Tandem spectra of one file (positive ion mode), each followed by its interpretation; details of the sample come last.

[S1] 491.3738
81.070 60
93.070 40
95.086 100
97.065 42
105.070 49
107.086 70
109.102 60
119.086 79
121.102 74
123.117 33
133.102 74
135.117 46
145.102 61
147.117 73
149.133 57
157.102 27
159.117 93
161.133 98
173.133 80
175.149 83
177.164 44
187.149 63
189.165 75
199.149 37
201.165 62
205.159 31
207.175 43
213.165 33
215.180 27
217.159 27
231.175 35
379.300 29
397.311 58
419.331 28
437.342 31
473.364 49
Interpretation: Composition C30H51O5+; not identified further. Likely class: Prenol lipids. Confidence 1.00. Retention time: 4.3 min.
Assigned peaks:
  m/z 81.070 C6H9+
  m/z 93.070 C7H9+
  m/z 95.086 C7H11+
  m/z 97.065 C6H9O+
  m/z 105.070 C8H9+
  m/z 107.086 C8H11+
  m/z 109.102 C8H13+
  m/z 119.086 C9H11+
  m/z 121.102 C9H13+
  m/z 123.117 C9H15+
  m/z 133.102 C10H13+
  m/z 135.117 C10H15+
  m/z 145.102 C11H13+
  m/z 147.117 C11H15+
  m/z 149.133 C11H17+
  m/z 157.102 C12H13+
  m/z 159.117 C12H15+
  m/z 161.133 C12H17+
  m/z 173.133 C13H17+
  m/z 175.149 C13H19+
  m/z 177.164 C13H21+
  m/z 187.149 C14H19+
  m/z 189.165 C14H21+
  m/z 199.149 C15H19+
  m/z 201.165 C15H21+
  m/z 205.159 C14H21O+
  m/z 207.175 C14H23O+
  m/z 213.165 C16H21+
  m/z 215.180 C16H23+
  m/z 217.159 C15H21O+
  m/z 231.175 C16H23O+
  m/z 379.300 C27H39O+ loss of C3H12O4
  m/z 397.311 C27H41O2+ loss of C3H10O3
  m/z 419.331 C30H43O+ loss of H8O4
  m/z 437.342 C30H45O2+ loss of 3 H2O
  m/z 473.364 C30H49O4+ loss of H2O

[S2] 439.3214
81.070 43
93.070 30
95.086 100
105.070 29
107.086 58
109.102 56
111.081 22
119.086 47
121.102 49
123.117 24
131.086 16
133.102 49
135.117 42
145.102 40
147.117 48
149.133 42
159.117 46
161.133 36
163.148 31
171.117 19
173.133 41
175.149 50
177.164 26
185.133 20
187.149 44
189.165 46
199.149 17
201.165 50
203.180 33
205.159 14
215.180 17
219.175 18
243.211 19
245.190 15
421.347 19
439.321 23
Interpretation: Composition C29H43O3+; not identified further. Confidence 0.99. Retention time: 4.3 min.
Assigned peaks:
  m/z 81.070 C6H9+
  m/z 93.070 C7H9+
  m/z 95.086 C7H11+
  m/z 105.070 C8H9+
  m/z 107.086 C8H11+
  m/z 109.102 C8H13+
  m/z 111.081 C7H11O+
  m/z 119.086 C9H11+
  m/z 121.102 C9H13+
  m/z 123.117 C9H15+
  m/z 131.086 C10H11+
  m/z 133.102 C10H13+
  m/z 135.117 C10H15+
  m/z 145.102 C11H13+
  m/z 147.117 C11H15+
  m/z 149.133 C11H17+
  m/z 159.117 C12H15+
  m/z 161.133 C12H17+
  m/z 163.148 C12H19+
  m/z 171.117 C13H15+
  m/z 173.133 C13H17+
  m/z 175.149 C13H19+
  m/z 177.164 C13H21+
  m/z 185.133 C14H17+
  m/z 187.149 C14H19+
  m/z 189.165 C14H21+
  m/z 199.149 C15H19+
  m/z 201.165 C15H21+
  m/z 203.180 C15H23+
  m/z 205.159 C14H21O+
  m/z 215.180 C16H23+
  m/z 219.175 C15H23O+
  m/z 243.211 C18H27+ loss of C11H16O3
  m/z 245.190 C17H25O+ loss of C12H18O2
  m/z 439.321 precursor

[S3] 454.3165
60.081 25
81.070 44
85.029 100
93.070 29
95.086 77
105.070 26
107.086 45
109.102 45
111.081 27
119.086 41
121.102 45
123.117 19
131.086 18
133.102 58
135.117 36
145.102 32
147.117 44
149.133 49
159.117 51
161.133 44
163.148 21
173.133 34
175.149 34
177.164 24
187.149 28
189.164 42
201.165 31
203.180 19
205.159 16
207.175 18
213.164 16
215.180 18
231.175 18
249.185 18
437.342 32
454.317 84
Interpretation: [M+H]+ of CAR 18:3;O2, C25H43NO6 (rule-based lipid annotation). Only the carbons, unsaturation and extra oxygens of the chain are known. Retention time: 4.3 min.
Assigned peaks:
  m/z 60.081 C3H10N+
  m/z 81.070 C6H9+
  m/z 85.029 C4H5O2+
  m/z 93.070 C7H9+
  m/z 95.086 C7H11+
  m/z 105.070 C8H9+
  m/z 107.086 C8H11+
  m/z 109.102 C8H13+
  m/z 111.081 C7H11O+
  m/z 119.086 C9H11+
  m/z 121.102 C9H13+
  m/z 123.117 C9H15+
  m/z 131.086 C10H11+
  m/z 133.102 C10H13+
  m/z 135.117 C10H15+
  m/z 145.102 C11H13+
  m/z 147.117 C11H15+
  m/z 149.133 C11H17+
  m/z 159.117 C12H15+
  m/z 161.133 C12H17+
  m/z 163.148 C12H19+
  m/z 173.133 C13H17+
  m/z 175.149 C13H19+
  m/z 177.164 C13H21+
  m/z 187.149 C14H19+
  m/z 189.164 C14H21+
  m/z 201.165 C15H21+
  m/z 203.180 C15H23+
  m/z 205.159 C14H21O+
  m/z 207.175 C14H23O+
  m/z 213.164 C16H21+
  m/z 215.180 C16H23+
  m/z 231.175 C16H23O+
  m/z 249.185 C16H25O2+
  m/z 454.317 precursor

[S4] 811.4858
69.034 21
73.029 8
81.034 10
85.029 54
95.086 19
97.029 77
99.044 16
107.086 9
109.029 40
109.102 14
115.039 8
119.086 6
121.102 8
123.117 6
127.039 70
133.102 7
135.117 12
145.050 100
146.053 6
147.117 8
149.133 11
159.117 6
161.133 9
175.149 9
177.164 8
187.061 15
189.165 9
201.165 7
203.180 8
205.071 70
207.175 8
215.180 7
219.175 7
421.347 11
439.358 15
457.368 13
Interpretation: Likely formula C43H70O14 ([M+H]+, ion C43H71O14+). Likely class: Prenol lipids. Confidence 0.99. Retention time: 4.3 min.
Assigned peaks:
  m/z 69.034 C4H5O+
  m/z 73.029 C3H5O2+
  m/z 81.034 C5H5O+
  m/z 85.029 C4H5O2+
  m/z 95.086 C7H11+
  m/z 97.029 C5H5O2+
  m/z 99.044 C5H7O2+
  m/z 107.086 C8H11+
  m/z 109.029 C6H5O2+
  m/z 109.102 C8H13+
  m/z 115.039 C5H7O3+
  m/z 119.086 C9H11+
  m/z 121.102 C9H13+
  m/z 123.117 C9H15+
  m/z 127.039 C6H7O3+
  m/z 133.102 C10H13+
  m/z 135.117 C10H15+
  m/z 145.050 C6H9O4+
  m/z 147.117 C11H15+
  m/z 149.133 C11H17+
  m/z 159.117 C12H15+
  m/z 161.133 C12H17+
  m/z 175.149 C13H19+
  m/z 177.164 C13H21+
  m/z 187.061 C8H11O5+
  m/z 189.165 C14H21+
  m/z 201.165 C15H21+
  m/z 203.180 C15H23+
  m/z 205.071 C8H13O6+
  m/z 207.175 C14H23O+
  m/z 215.180 C16H23+
  m/z 219.175 C15H23O+
  m/z 421.347 C30H45O+
  m/z 439.358 C30H47O2+
  m/z 457.368 C30H49O3+

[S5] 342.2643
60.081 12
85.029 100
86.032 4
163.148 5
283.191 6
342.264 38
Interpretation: Lipid: CAR 12:1 (C19H35NO4, [M+H]+). Retention time: 4.3 min.
Assigned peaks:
  m/z 60.081 C3H10N+
  m/z 85.029 C4H5O2+
  m/z 163.148 C12H19+ loss of C7H17NO4
  m/z 283.191 C16H27O4+ loss of C3H9N
  m/z 342.264 precursor

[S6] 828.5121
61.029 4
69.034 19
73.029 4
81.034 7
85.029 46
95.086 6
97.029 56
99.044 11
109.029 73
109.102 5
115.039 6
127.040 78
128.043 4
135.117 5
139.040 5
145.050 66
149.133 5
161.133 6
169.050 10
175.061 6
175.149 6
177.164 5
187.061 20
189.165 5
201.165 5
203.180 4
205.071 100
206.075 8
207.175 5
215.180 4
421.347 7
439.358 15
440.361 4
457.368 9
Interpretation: Likely formula C43H70O14 ([M+NH4]+, ion C43H74NO14+). Likely class: Prenol lipids. Confidence 0.98. Retention time: 4.3 min.
Assigned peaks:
  m/z 61.029 C2H5O2+
  m/z 69.034 C4H5O+
  m/z 73.029 C3H5O2+
  m/z 81.034 C5H5O+
  m/z 85.029 C4H5O2+
  m/z 95.086 C7H11+
  m/z 97.029 C5H5O2+
  m/z 99.044 C5H7O2+
  m/z 109.029 C6H5O2+
  m/z 109.102 C8H13+
  m/z 115.039 C5H7O3+
  m/z 127.040 C6H7O3+
  m/z 135.117 C10H15+
  m/z 139.040 C7H7O3+
  m/z 145.050 C6H9O4+
  m/z 149.133 C11H17+
  m/z 161.133 C12H17+
  m/z 169.050 C8H9O4+
  m/z 175.061 C7H11O5+
  m/z 175.149 C13H19+
  m/z 177.164 C13H21+
  m/z 187.061 C8H11O5+
  m/z 189.165 C14H21+
  m/z 201.165 C15H21+
  m/z 203.180 C15H23+
  m/z 205.071 C8H13O6+
  m/z 207.175 C14H23O+
  m/z 215.180 C16H23+
  m/z 421.347 C30H45O+
  m/z 439.358 C30H47O2+
  m/z 457.368 C30H49O3+

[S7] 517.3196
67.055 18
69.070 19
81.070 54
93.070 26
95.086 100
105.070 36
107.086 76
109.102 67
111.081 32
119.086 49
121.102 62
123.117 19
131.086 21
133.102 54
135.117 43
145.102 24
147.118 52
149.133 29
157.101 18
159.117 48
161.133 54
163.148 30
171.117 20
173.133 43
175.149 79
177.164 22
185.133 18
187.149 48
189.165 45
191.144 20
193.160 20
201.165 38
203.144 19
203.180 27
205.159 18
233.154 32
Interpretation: Likely formula C30H44O7 ([M+H]+, ion C30H45O7+). Likely class: Prenol lipids. Confidence 0.94. Retention time: 4.3 min.
Assigned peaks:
  m/z 67.055 C5H7+
  m/z 69.070 C5H9+
  m/z 81.070 C6H9+
  m/z 93.070 C7H9+
  m/z 95.086 C7H11+
  m/z 105.070 C8H9+
  m/z 107.086 C8H11+
  m/z 109.102 C8H13+
  m/z 111.081 C7H11O+
  m/z 119.086 C9H11+
  m/z 121.102 C9H13+
  m/z 123.117 C9H15+
  m/z 131.086 C10H11+
  m/z 133.102 C10H13+
  m/z 135.117 C10H15+
  m/z 145.102 C11H13+
  m/z 147.118 C11H15+
  m/z 149.133 C11H17+
  m/z 157.101 C12H13+
  m/z 159.117 C12H15+
  m/z 161.133 C12H17+
  m/z 163.148 C12H19+
  m/z 171.117 C13H15+
  m/z 173.133 C13H17+
  m/z 175.149 C13H19+
  m/z 177.164 C13H21+
  m/z 185.133 C14H17+
  m/z 187.149 C14H19+
  m/z 189.165 C14H21+
  m/z 191.144 C13H19O+
  m/z 193.160 C13H21O+
  m/z 201.165 C15H21+
  m/z 203.144 C14H19O+
  m/z 203.180 C15H23+
  m/z 205.159 C14H21O+
  m/z 233.154 C15H21O2+

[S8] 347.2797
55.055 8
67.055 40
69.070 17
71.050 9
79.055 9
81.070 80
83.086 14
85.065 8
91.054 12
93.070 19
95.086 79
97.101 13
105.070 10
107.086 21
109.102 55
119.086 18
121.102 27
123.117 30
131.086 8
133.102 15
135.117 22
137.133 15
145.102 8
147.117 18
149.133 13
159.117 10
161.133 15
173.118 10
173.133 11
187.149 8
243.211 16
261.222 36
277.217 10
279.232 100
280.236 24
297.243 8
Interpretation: Likely formula C19H38O5 ([M+H]+, ion C19H39O5+). Likely class: Fatty Acyls. Confidence 0.98. Retention time: 4.3 min.
Assigned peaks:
  m/z 55.055 C4H7+
  m/z 67.055 C5H7+
  m/z 69.070 C5H9+
  m/z 71.050 C4H7O+
  m/z 79.055 C6H7+
  m/z 81.070 C6H9+
  m/z 83.086 C6H11+
  m/z 85.065 C5H9O+
  m/z 91.054 C7H7+
  m/z 93.070 C7H9+
  m/z 95.086 C7H11+
  m/z 97.101 C7H13+
  m/z 105.070 C8H9+
  m/z 107.086 C8H11+
  m/z 109.102 C8H13+
  m/z 119.086 C9H11+
  m/z 121.102 C9H13+
  m/z 123.117 C9H15+
  m/z 131.086 C10H11+
  m/z 133.102 C10H13+
  m/z 135.117 C10H15+
  m/z 137.133 C10H17+
  m/z 145.102 C11H13+
  m/z 147.117 C11H15+
  m/z 149.133 C11H17+ loss of C8H22O5
  m/z 159.117 C12H15+ loss of C7H24O5
  m/z 161.133 C12H17+ loss of C7H22O5
  m/z 173.118 C9H17O3+ loss of C10H22O2
  m/z 173.133 C13H17+ loss of C6H22O5
  m/z 187.149 C14H19+ loss of C5H20O5
  m/z 243.211 C18H27+ loss of CH12O5
  m/z 261.222 C18H29O+ loss of CH10O4
  m/z 277.217 C18H29O2+ loss of CH10O3
  m/z 279.232 C18H31O2+ loss of CH8O3
  m/z 297.243 C18H33O3+ loss of CH6O2
Ranked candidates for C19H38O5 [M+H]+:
  0.04 methyl 9,10,18-trihydroxyoctadecanoate, COC(=O)CCCCCCCC(O)C(O)CCCCCCCCO
  0.04 9,18-dihydroxy-10-methoxyoctadecanoic acid, COC(CCCCCCCCO)C(O)CCCCCCCC(=O)O
  0.04 10,18-dihydroxy-9-methoxyoctadecanoic acid, COC(CCCCCCCC(=O)O)C(O)CCCCCCCCO
  0.88 something else

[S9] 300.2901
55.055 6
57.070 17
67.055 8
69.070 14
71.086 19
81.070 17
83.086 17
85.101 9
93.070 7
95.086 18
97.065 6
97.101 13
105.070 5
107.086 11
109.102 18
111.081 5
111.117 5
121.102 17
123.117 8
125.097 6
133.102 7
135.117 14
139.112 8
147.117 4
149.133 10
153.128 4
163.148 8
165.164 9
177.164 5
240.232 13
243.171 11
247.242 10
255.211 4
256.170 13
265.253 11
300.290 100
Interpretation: Composition C18H38NO2+; not identified further. Likely class: Fatty Acyls. Confidence 1.00. Retention time: 4.4 min.
Assigned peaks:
  m/z 55.055 C4H7+
  m/z 57.070 C4H9+
  m/z 67.055 C5H7+
  m/z 69.070 C5H9+
  m/z 71.086 C5H11+
  m/z 81.070 C6H9+
  m/z 83.086 C6H11+
  m/z 85.101 C6H13+
  m/z 93.070 C7H9+
  m/z 95.086 C7H11+
  m/z 97.065 C6H9O+
  m/z 97.101 C7H13+
  m/z 105.070 C8H9+ loss of C10H29NO2
  m/z 107.086 C8H11+ loss of C10H27NO2
  m/z 109.102 C8H13+ loss of C10H25NO2
  m/z 111.081 C7H11O+ loss of C11H27NO
  m/z 111.117 C8H15+ loss of C10H23NO2
  m/z 121.102 C9H13+ loss of C9H25NO2
  m/z 123.117 C9H15+ loss of C9H23NO2
  m/z 125.097 C8H13O+ loss of C10H25NO
  m/z 133.102 C10H13+ loss of C8H25NO2
  m/z 135.117 C10H15+ loss of C8H23NO2
  m/z 139.112 C9H15O+ loss of C9H23NO
  m/z 147.117 C11H15+ loss of C7H23NO2
  m/z 149.133 C11H17+ loss of C7H21NO2
  m/z 153.128 C10H17O+ loss of C8H21NO
  m/z 163.148 C12H19+ loss of C6H19NO2
  m/z 240.232 C15H30NO+ loss of C3H8O
  m/z 247.242 C18H31+ loss of 2 H2O + NH3
  m/z 265.253 C18H33O+ loss of H2O + NH3
  m/z 300.290 precursor

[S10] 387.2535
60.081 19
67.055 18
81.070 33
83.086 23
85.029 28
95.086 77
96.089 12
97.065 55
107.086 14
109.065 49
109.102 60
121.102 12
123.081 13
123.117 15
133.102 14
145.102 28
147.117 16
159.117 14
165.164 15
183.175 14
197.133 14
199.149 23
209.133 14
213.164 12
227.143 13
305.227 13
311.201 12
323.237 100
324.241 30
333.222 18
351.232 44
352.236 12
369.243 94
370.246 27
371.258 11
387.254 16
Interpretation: Composition C24H35O4+; not identified further. Likely class: Steroids and steroid derivatives. Confidence 1.00. Retention time: 4.4 min.
Assigned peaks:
  m/z 67.055 C5H7+
  m/z 81.070 C6H9+
  m/z 83.086 C6H11+
  m/z 85.029 C4H5O2+
  m/z 95.086 C7H11+
  m/z 97.065 C6H9O+
  m/z 107.086 C8H11+
  m/z 109.065 C7H9O+
  m/z 109.102 C8H13+
  m/z 121.102 C9H13+
  m/z 123.081 C8H11O+
  m/z 123.117 C9H15+
  m/z 133.102 C10H13+
  m/z 145.102 C11H13+
  m/z 147.117 C11H15+
  m/z 159.117 C12H15+
  m/z 165.164 C12H21+
  m/z 183.175 C12H23O+
  m/z 197.133 C15H17+ loss of C9H18O4
  m/z 199.149 C15H19+ loss of C9H16O4
  m/z 209.133 C16H17+ loss of C8H18O4
  m/z 213.164 C16H21+ loss of C8H14O4
  m/z 227.143 C16H19O+ loss of C8H16O3
  m/z 305.227 C23H29+ loss of CH6O4
  m/z 311.201 C21H27O2+ loss of C3H8O2
  m/z 323.237 C23H31O+ loss of CH2O2 + H2O
  m/z 333.222 C24H29O+ loss of 3 H2O
  m/z 351.232 C24H31O2+ loss of 2 H2O
  m/z 369.243 C24H33O3+ loss of H2O
  m/z 387.254 precursor

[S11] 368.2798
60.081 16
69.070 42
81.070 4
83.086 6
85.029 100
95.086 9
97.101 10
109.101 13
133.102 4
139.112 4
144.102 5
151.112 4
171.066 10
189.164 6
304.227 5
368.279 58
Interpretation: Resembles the [M+H]+ spectrum of CAR 18:2 (m/z 424.3421); the precursor differs by -C4H8. 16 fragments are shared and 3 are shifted. Formula C21H37NO4, [M+H]+. Reads as C4H8 fewer (shorter chain). Treat the relationship as a lead only. Retention time: 4.4 min.
Assigned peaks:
  m/z 60.081 C3H10N+
  m/z 69.070 C5H9+
  m/z 81.070 C6H9+
  m/z 83.086 C6H11+
  m/z 85.029 C4H5O2+
  m/z 95.086 C7H11+
  m/z 97.101 C7H13+
  m/z 109.101 C8H13+
  m/z 144.102 C7H14NO2+
  m/z 189.164 C14H21+ loss of C7H17NO4
  m/z 368.279 precursor

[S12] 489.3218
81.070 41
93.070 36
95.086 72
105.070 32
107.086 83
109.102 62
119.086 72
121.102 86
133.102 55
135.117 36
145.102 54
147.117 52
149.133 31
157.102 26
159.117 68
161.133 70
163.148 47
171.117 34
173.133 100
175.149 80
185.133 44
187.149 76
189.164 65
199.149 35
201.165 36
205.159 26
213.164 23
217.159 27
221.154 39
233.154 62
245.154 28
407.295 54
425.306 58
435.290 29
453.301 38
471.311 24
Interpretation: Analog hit: Arjungenin | CC1(C)CCC2(C(=O)O)CCC3(C)C(=CCC4C5(C)CC(O)C(O)C(C)(CO)C5CCC43C)C2C1O | [M+H-H2O]+ | delta +1.9793 | +O -CH2. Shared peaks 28, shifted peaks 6. That gives C29H45O6+. The formula is firmer than the structure. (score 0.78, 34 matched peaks). Retention time: 4.4 min.
Assigned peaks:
  m/z 93.070 C7H9+
  m/z 95.086 C7H11+
  m/z 105.070 C8H9+
  m/z 109.102 C8H13+
  m/z 119.086 C9H11+
  m/z 121.102 C9H13+
  m/z 133.102 C10H13+
  m/z 135.117 C10H15+
  m/z 145.102 C11H13+
  m/z 147.117 C11H15+
  m/z 157.102 C12H13+
  m/z 159.117 C12H15+
  m/z 161.133 C12H17+
  m/z 163.148 C12H19+
  m/z 171.117 C13H15+
  m/z 173.133 C13H17+
  m/z 175.149 C13H19+
  m/z 185.133 C14H17+
  m/z 187.149 C14H19+
  m/z 189.164 C14H21+
  m/z 199.149 C15H19+
  m/z 201.165 C15H21+
  m/z 205.159 C14H21O+
  m/z 217.159 C15H21O+
  m/z 221.154 C14H21O2+
  m/z 407.295 C28H39O2+ loss of CH6O4
  m/z 435.290 C29H39O3+ loss of 3 H2O
  m/z 453.301 C29H41O4+ loss of 2 H2O
  m/z 471.311 C29H43O5+ loss of H2O

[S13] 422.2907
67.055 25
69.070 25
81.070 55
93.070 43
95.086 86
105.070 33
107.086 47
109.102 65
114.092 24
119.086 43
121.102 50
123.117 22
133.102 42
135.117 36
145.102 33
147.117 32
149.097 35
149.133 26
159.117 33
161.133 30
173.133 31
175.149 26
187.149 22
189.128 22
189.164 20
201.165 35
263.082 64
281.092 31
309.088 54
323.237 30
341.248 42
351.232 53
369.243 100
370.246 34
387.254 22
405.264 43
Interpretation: Composition C24H40NO5+; not identified further. Confidence 1.00. Retention time: 4.5 min.
Assigned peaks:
  m/z 67.055 C5H7+
  m/z 69.070 C5H9+
  m/z 81.070 C6H9+
  m/z 93.070 C7H9+
  m/z 95.086 C7H11+
  m/z 105.070 C8H9+
  m/z 107.086 C8H11+
  m/z 109.102 C8H13+
  m/z 119.086 C9H11+
  m/z 121.102 C9H13+
  m/z 123.117 C9H15+
  m/z 133.102 C10H13+
  m/z 135.117 C10H15+
  m/z 145.102 C11H13+
  m/z 147.117 C11H15+
  m/z 149.097 C10H13O+
  m/z 149.133 C11H17+
  m/z 159.117 C12H15+
  m/z 161.133 C12H17+
  m/z 173.133 C13H17+
  m/z 175.149 C13H19+
  m/z 187.149 C14H19+
  m/z 189.128 C13H17O+
  m/z 189.164 C14H21+
  m/z 201.165 C15H21+
  m/z 323.237 C23H31O+ loss of CH9NO4
  m/z 341.248 C23H33O2+ loss of CH7NO3
  m/z 351.232 C24H31O2+ loss of H9NO3
  m/z 369.243 C24H33O3+ loss of 2 H2O + NH3
  m/z 387.254 C24H35O4+ loss of H2O + NH3
  m/z 405.264 C24H37O5+ loss of NH3

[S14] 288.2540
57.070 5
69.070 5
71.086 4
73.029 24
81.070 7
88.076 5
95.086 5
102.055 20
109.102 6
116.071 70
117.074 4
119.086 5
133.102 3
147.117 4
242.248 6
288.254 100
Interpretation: Likely formula C16H33NO3 ([M+H]+, ion C16H34NO3+). Confidence 0.78. Retention time: 4.5 min.
Assigned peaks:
  m/z 57.070 C4H9+
  m/z 69.070 C5H9+
  m/z 71.086 C5H11+
  m/z 73.029 C3H5O2+
  m/z 81.070 C6H9+
  m/z 88.076 C4H10NO+
  m/z 95.086 C7H11+ loss of C9H23NO3
  m/z 102.055 C4H8NO2+ loss of C12H26O
  m/z 109.102 C8H13+ loss of C8H21NO3
  m/z 116.071 C5H10NO2+ loss of C11H24O
  m/z 119.086 C9H11+ loss of C7H23NO3
  m/z 133.102 C10H13+ loss of C6H21NO3
  m/z 147.117 C11H15+ loss of C5H19NO3
  m/z 242.248 C15H32NO+ loss of CH2O2
  m/z 288.254 precursor
Ranked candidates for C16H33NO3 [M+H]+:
  0.27 2-(dodecylamino)-3-hydroxybutanoic acid, CCCCCCCCCCCCNC(C(=O)O)C(C)O
  0.04 CCCCCCCCCCCCCNC(CO)C(=O)O
  0.69 something else

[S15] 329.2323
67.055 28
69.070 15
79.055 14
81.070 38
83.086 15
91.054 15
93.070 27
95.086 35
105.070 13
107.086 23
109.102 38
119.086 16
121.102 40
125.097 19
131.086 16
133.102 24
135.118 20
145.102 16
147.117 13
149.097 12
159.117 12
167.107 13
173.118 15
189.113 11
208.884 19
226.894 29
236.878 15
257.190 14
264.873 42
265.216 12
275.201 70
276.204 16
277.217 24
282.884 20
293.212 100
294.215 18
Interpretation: Composition C18H33O5+; not identified further. Likely class: Fatty Acyls. Confidence 1.00. Retention time: 4.5 min.
Assigned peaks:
  m/z 67.055 C5H7+
  m/z 69.070 C5H9+
  m/z 79.055 C6H7+
  m/z 81.070 C6H9+
  m/z 83.086 C6H11+
  m/z 91.054 C7H7+
  m/z 93.070 C7H9+
  m/z 95.086 C7H11+
  m/z 105.070 C8H9+
  m/z 107.086 C8H11+
  m/z 109.102 C8H13+
  m/z 119.086 C9H11+
  m/z 121.102 C9H13+
  m/z 125.097 C8H13O+
  m/z 131.086 C10H11+ loss of C8H22O5
  m/z 133.102 C10H13+ loss of C8H20O5
  m/z 135.118 C10H15+ loss of C8H18O5
  m/z 145.102 C11H13+ loss of C7H20O5
  m/z 147.117 C11H15+ loss of C7H18O5
  m/z 149.097 C10H13O+ loss of C8H20O4
  m/z 159.117 C12H15+ loss of C6H18O5
  m/z 167.107 C10H15O2+ loss of C8H18O3
  m/z 173.118 C9H17O3+ loss of C9H16O2
  m/z 189.113 C9H17O4+ loss of C9H16O
  m/z 257.190 C18H25O+ loss of H8O4
  m/z 265.216 C17H29O2+ loss of CH2O2 + H2O
  m/z 275.201 C18H27O2+ loss of 3 H2O
  m/z 293.212 C18H29O3+ loss of 2 H2O

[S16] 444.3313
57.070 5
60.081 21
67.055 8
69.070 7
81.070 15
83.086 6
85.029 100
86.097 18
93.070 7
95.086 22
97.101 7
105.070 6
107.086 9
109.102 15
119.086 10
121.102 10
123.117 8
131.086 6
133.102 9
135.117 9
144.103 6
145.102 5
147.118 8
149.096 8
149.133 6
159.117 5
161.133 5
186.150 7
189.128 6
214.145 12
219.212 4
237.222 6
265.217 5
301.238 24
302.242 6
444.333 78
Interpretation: acylcarnitine; CAR 17:1;O2; C24H45NO6; [M+H]+. The places of the oxygens and of any double bond are not determined. Retention time: 4.5 min.
Assigned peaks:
  m/z 57.070 C4H9+
  m/z 60.081 C3H10N+
  m/z 67.055 C5H7+
  m/z 69.070 C5H9+
  m/z 81.070 C6H9+
  m/z 83.086 C6H11+
  m/z 85.029 C4H5O2+
  m/z 86.097 C5H12N+
  m/z 93.070 C7H9+
  m/z 95.086 C7H11+
  m/z 97.101 C7H13+
  m/z 105.070 C8H9+
  m/z 107.086 C8H11+
  m/z 109.102 C8H13+
  m/z 119.086 C9H11+
  m/z 121.102 C9H13+
  m/z 123.117 C9H15+
  m/z 131.086 C10H11+
  m/z 133.102 C10H13+
  m/z 135.117 C10H15+
  m/z 144.103 C7H14NO2+
  m/z 145.102 C11H13+
  m/z 147.118 C11H15+
  m/z 149.096 C10H13O+
  m/z 149.133 C11H17+
  m/z 159.117 C12H15+
  m/z 161.133 C12H17+
  m/z 186.150 C10H20NO2+
  m/z 189.128 C13H17O+
  m/z 214.145 C11H20NO3+
  m/z 219.212 C16H27+
  m/z 237.222 C16H29O+
  m/z 265.217 C17H29O2+ loss of C7H17NO4
  m/z 301.238 C17H33O4+ loss of C7H13NO2
  m/z 444.333 precursor

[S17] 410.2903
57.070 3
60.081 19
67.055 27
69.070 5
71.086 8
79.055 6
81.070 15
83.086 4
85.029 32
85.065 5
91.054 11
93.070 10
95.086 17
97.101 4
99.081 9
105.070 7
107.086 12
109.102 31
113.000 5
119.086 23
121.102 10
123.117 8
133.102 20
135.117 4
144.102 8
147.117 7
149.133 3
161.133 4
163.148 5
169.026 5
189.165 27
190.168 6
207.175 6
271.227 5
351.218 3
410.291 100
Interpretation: Level 3: CAR 16:3;O | C23H39NO5 | [M+H]+. The places of the oxygens and of any double bond are not determined. Retention time: 4.5 min.
Assigned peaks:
  m/z 57.070 C4H9+
  m/z 60.081 C3H10N+
  m/z 67.055 C5H7+
  m/z 69.070 C5H9+
  m/z 71.086 C5H11+
  m/z 79.055 C6H7+
  m/z 81.070 C6H9+
  m/z 83.086 C6H11+
  m/z 85.029 C4H5O2+
  m/z 85.065 C5H9O+
  m/z 91.054 C7H7+
  m/z 93.070 C7H9+
  m/z 95.086 C7H11+
  m/z 97.101 C7H13+
  m/z 99.081 C6H11O+
  m/z 105.070 C8H9+
  m/z 107.086 C8H11+
  m/z 109.102 C8H13+
  m/z 119.086 C9H11+
  m/z 121.102 C9H13+
  m/z 123.117 C9H15+
  m/z 133.102 C10H13+
  m/z 135.117 C10H15+
  m/z 144.102 C7H14NO2+
  m/z 147.117 C11H15+
  m/z 149.133 C11H17+
  m/z 161.133 C12H17+
  m/z 163.148 C12H19+
  m/z 189.165 C14H21+
  m/z 207.175 C14H23O+
  m/z 271.227 C16H31O3+ loss of C7H9NO2
  m/z 351.218 C20H31O5+ loss of C3H9N
  m/z 410.291 precursor

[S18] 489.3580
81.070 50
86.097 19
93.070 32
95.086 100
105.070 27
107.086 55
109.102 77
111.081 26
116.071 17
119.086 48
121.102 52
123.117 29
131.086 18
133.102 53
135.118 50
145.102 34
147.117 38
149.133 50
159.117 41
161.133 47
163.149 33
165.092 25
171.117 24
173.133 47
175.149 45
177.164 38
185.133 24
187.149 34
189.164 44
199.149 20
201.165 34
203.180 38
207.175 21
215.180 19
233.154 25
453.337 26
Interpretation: Precursor ion composition C30H49O5+; no structure assigned. Retention time: 4.6 min.
Assigned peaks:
  m/z 81.070 C6H9+
  m/z 93.070 C7H9+
  m/z 95.086 C7H11+
  m/z 105.070 C8H9+
  m/z 107.086 C8H11+
  m/z 109.102 C8H13+
  m/z 111.081 C7H11O+
  m/z 119.086 C9H11+
  m/z 121.102 C9H13+
  m/z 123.117 C9H15+
  m/z 131.086 C10H11+
  m/z 133.102 C10H13+
  m/z 135.118 C10H15+
  m/z 145.102 C11H13+
  m/z 147.117 C11H15+
  m/z 149.133 C11H17+
  m/z 159.117 C12H15+
  m/z 161.133 C12H17+
  m/z 163.149 C12H19+
  m/z 165.092 C10H13O2+
  m/z 171.117 C13H15+
  m/z 173.133 C13H17+
  m/z 175.149 C13H19+
  m/z 177.164 C13H21+
  m/z 185.133 C14H17+
  m/z 187.149 C14H19+
  m/z 189.164 C14H21+
  m/z 199.149 C15H19+
  m/z 201.165 C15H21+
  m/z 203.180 C15H23+
  m/z 207.175 C14H23O+
  m/z 215.180 C16H23+
  m/z 233.154 C15H21O2+
  m/z 453.337 C30H45O3+ loss of 2 H2O

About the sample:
Source: Mus musculus
Instrument: Q-Exactive
Genotype: Apoe knockout
Material: feces
Project: ApoEKO IHC mousegut
Repository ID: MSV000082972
